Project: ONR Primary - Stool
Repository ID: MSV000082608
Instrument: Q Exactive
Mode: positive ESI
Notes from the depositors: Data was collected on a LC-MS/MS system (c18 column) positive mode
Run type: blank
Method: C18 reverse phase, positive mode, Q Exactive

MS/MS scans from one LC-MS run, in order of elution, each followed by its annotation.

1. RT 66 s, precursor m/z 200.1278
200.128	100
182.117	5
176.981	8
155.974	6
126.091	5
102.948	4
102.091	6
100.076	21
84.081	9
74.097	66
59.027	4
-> The ion is C10H18NO3+.
Peak assignments: 74.097 = C4H12N+ (C6H6O3 lost) | 84.081 = C5H10N+ (C5H8O3 lost) | 100.076 = C5H10NO+ (C5H8O2 lost) | 102.091 = C5H12NO+ (C5H6O2 lost) | 126.091 = C7H12NO+ (C3H6O2 lost) | 182.117 = C10H16NO2+ (H2O lost) | 200.128 = C10H18NO3+ precursor

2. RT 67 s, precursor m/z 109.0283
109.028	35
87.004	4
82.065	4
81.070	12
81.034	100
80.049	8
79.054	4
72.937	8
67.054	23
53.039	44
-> The ion is C6H5O2+.
Peak assignments: 53.039 = C4H5+ (C2O2 lost) | 81.034 = C5H5O+ (CO lost) | 109.028 = C6H5O2+ precursor
Possible structures (probability): 9% 5-Hydroxymethyl-2-furancarboxaldehyde, O=Cc1ccc(CO)o1 as [M+H-H2O]+ | 4% pyrylium-3-carbaldehyde, O=Cc1ccc[o+]c1 as [M]+ | 4% 1,4-benzoquinone, O=C1C=CC(=O)C=C1 as [M+H]+ | 4% 4-oxohexa-2,5-dienoic acid, C=CC(=O)C=CC(=O)O as [M+H-H2O]+ | 79% not listed

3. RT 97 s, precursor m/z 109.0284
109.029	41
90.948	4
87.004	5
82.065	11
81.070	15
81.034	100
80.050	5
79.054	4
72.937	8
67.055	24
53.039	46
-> The ion is C6H5O2+.
Peak assignments: 53.039 = C4H5+ (C2O2 lost) | 81.034 = C5H5O+ (CO lost) | 109.029 = C6H5O2+ precursor
Possible structures (probability): 9% 5-Hydroxymethyl-2-furancarboxaldehyde, O=Cc1ccc(CO)o1 as [M+H-H2O]+ | 4% pyrylium-3-carbaldehyde, O=Cc1ccc[o+]c1 as [M]+ | 4% 1,4-benzoquinone, O=C1C=CC(=O)C=C1 as [M+H]+ | 4% 4-oxohexa-2,5-dienoic acid, C=CC(=O)C=CC(=O)O as [M+H-H2O]+ | 79% not listed

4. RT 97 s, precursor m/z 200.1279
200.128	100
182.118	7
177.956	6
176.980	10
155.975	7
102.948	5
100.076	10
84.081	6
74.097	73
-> The ion is C10H18NO3+.
Peak assignments: 74.097 = C4H12N+ (C6H6O3 lost) | 84.081 = C5H10N+ (C5H8O3 lost) | 100.076 = C5H10NO+ (C5H8O2 lost) | 182.118 = C10H16NO2+ (H2O lost) | 200.128 = C10H18NO3+ precursor

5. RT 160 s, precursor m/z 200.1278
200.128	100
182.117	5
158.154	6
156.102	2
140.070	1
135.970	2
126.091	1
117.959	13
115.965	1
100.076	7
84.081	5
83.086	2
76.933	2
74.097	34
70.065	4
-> The ion is C10H18NO3+.
Peak assignments: 70.065 = C4H8N+ (C6H10O3 lost) | 74.097 = C4H12N+ (C6H6O3 lost) | 83.086 = C6H11+ (C4H7NO3 lost) | 84.081 = C5H10N+ (C5H8O3 lost) | 100.076 = C5H10NO+ (C5H8O2 lost) | 126.091 = C7H12NO+ (C3H6O2 lost) | 156.102 = C8H14NO2+ (C2H4O lost) | 182.117 = C10H16NO2+ (H2O lost) | 200.128 = C10H18NO3+ precursor

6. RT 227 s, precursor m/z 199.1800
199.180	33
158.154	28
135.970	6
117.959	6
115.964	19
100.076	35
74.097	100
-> Ion C11H23N2O+, likely [M+H]+ of C11H22N2O; structure open. Class: Organic carbonic acids and derivatives.
Peak assignments: 74.097 = C4H12N+ (C7H11NO lost) | 100.076 = C5H10NO+ (C6H13N lost) | 158.154 = C9H20NO+ (C2H3N lost) | 199.180 = C11H23N2O+ precursor
Possible structures for C11H22N2O [M+H]+ (probability): 18% 3-cyclohexyl-1,1-diethylurea, CCN(CC)C(=O)NC1CCCCC1 | 82% not listed

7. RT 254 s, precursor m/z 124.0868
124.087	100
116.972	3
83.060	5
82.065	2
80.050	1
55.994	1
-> The ion is C6H10N3+.
Peak assignments: 80.050 = C5H6N+ (CH4N2 lost) | 82.065 = C5H8N+ (CH2N2 lost) | 83.060 = C4H7N2+ (C2H3N lost) | 124.087 = C6H10N3+ precursor

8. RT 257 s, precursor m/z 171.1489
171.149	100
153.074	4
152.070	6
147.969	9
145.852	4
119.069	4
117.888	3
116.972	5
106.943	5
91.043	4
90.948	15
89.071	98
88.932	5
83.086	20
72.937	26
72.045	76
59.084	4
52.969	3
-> Ion C9H19N2O+, likely [M+H]+ of C9H18N2O; structure open.
Peak assignments: 72.045 = C3H6NO+ (C6H13N lost) | 83.086 = C6H11+ (C3H8N2O lost) | 89.071 = C3H9N2O+ (C6H10 lost) | 171.149 = C9H19N2O+ precursor
Possible structures for C9H18N2O [M+H]+ (probability): 30% 3-Cyclohexyl-1,1-dimethylurea, CN(C)C(=O)NC1CCCCC1 | 70% not listed

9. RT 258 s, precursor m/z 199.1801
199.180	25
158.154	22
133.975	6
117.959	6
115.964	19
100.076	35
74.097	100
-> Ion C11H23N2O+, likely [M+H]+ of C11H22N2O; structure open. Class: Organic carbonic acids and derivatives.
Peak assignments: 74.097 = C4H12N+ (C7H11NO lost) | 100.076 = C5H10NO+ (C6H13N lost) | 158.154 = C9H20NO+ (C2H3N lost) | 199.180 = C11H23N2O+ precursor
Possible structures for C11H22N2O [M+H]+ (probability): 10% 3-cyclohexyl-1,1-diethylurea, CCN(CC)C(=O)NC1CCCCC1 | 90% not listed

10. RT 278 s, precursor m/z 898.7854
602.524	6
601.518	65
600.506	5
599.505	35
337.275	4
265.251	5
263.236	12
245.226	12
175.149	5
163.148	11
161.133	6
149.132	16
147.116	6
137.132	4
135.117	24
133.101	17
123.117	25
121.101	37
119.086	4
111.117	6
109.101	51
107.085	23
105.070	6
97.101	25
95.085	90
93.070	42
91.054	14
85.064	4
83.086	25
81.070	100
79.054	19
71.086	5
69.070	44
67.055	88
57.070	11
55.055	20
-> [M+NH4]+ of TG 54:5, C57H100O6 (rule-based lipid annotation).
Peak assignments: 55.055 = C4H7+ | 57.070 = C4H9+ | 67.055 = C5H7+ | 69.070 = C5H9+ | 71.086 = C5H11+ | 79.054 = C6H7+ | 81.070 = C6H9+ | 83.086 = C6H11+ | 91.054 = C7H7+ | 93.070 = C7H9+ | 95.085 = C7H11+ | 97.101 = C7H13+ | 105.070 = C8H9+ | 107.085 = C8H11+ | 109.101 = C8H13+ | 111.117 = C8H15+ | 121.101 = C9H13+ | 123.117 = C9H15+ | 133.101 = C10H13+ | 135.117 = C10H15+ | 147.116 = C11H15+ | 149.132 = C11H17+ | 161.133 = C12H17+ | 163.148 = C12H19+ | 175.149 = C13H19+ | 245.226 = C18H29+ | 263.236 = C18H31O+ | 337.275 = C21H37O3+ | 599.505 = C39H67O4+ | 601.518 = C39H69O4+

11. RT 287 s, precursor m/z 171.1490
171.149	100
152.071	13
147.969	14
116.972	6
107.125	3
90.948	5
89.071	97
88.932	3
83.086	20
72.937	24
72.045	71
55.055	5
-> Ion C9H19N2O+, likely [M+H]+ of C9H18N2O; structure open.
Peak assignments: 55.055 = C4H7+ (C5H12N2O lost) | 72.045 = C3H6NO+ (C6H13N lost) | 83.086 = C6H11+ (C3H8N2O lost) | 89.071 = C3H9N2O+ (C6H10 lost) | 171.149 = C9H19N2O+ precursor
Possible structures for C9H18N2O [M+H]+ (probability): 31% 3-Cyclohexyl-1,1-dimethylurea, CN(C)C(=O)NC1CCCCC1 | 69% not listed

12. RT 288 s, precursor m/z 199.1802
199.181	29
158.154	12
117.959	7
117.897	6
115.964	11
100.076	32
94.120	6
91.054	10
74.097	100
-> Ion C11H23N2O+, likely [M+H]+ of C11H22N2O; structure open. Class: Organic carbonic acids and derivatives.
Peak assignments: 74.097 = C4H12N+ (C7H11NO lost) | 91.054 = C7H7+ (C4H16N2O lost) | 100.076 = C5H10NO+ (C6H13N lost) | 158.154 = C9H20NO+ (C2H3N lost) | 199.181 = C11H23N2O+ precursor
Possible structures for C11H22N2O [M+H]+ (probability): 10% 3-cyclohexyl-1,1-diethylurea, CCN(CC)C(=O)NC1CCCCC1 | 90% not listed
